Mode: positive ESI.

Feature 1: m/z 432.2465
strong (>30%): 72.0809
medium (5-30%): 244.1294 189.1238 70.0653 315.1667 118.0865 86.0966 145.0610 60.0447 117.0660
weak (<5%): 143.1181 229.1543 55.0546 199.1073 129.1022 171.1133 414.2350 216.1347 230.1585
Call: Likely formula C18H33N5O7 ([M+H]+, ion C18H34N5O7+). RT = 3.6 min

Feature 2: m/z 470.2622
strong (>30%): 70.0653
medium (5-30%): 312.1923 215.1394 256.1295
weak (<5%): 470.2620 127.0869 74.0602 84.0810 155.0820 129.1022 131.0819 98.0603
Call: Likely formula C21H35N5O7 ([M+H]+, ion C21H36N5O7+). Class: Polypeptides. RT = 3.5 min.
Possible structures for C21H35N5O7 [M+H]+ (probability): CC(C)C(NC(=O)C1CCCN1C(=O)C1CCCN1C(=O)CNC(=O)C(N)C(C)O)C(=O)O (in silico) (15%); not listed (85%)

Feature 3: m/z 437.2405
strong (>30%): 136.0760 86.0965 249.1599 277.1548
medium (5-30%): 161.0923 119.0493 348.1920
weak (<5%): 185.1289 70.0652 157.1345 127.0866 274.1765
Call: Likely formula C21H32N4O6 ([M+H]+, ion C21H33N4O6+). Class: Polypeptides. RT = 3.6 min.
Possible structures for C21H32N4O6 [M+H]+ (probability): CC(C)CC(NC(=O)C(N)Cc1ccc(O)cc1)C(=O)NC(C)C(=O)NC(C)C(=O)O (in silico) (11%); CCC(C)C(NC(=O)C(N)Cc1ccc(O)cc1)C(=O)NC(C)C(=O)NC(C)C(=O)O (in silico) (6%); not listed (83%)

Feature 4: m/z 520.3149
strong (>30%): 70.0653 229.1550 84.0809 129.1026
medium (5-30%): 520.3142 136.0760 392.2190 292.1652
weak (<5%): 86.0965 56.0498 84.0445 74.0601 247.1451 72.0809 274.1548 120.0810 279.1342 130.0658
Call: Likely formula C26H41N5O6 ([M+H]+, ion C26H42N5O6+). RT = 3.6 min.
Possible structures for C26H41N5O6 [M+H]+ (probability): CCC(C)C(NC(=O)C1CCCN1C(=O)C(Cc1ccc(O)cc1)NC(=O)C(N)CCCCN)C(=O)O (in silico) (11%); CC(C)CC(NC(=O)C1CCCN1C(=O)C(Cc1ccc(O)cc1)NC(=O)C(N)CCCCN)C(=O)O (in silico) (9%); not listed (80%)

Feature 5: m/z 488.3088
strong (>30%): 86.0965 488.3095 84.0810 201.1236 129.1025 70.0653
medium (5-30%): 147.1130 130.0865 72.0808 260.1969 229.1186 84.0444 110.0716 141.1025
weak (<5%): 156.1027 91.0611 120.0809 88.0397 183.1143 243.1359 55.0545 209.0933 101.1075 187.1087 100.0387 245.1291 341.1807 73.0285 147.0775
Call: The ion is C22H42N5O7+. Class: Polypeptides. RT = 3.6 min

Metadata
Organism: Homo sapiens
MS platform: Q Exactive
Sample metadata: treatment: before Trikafta; clinical group: cystic fibrosis
Project: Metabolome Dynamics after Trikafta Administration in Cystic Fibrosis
Keywords: Cystic fibrosis, TRIKAFTA
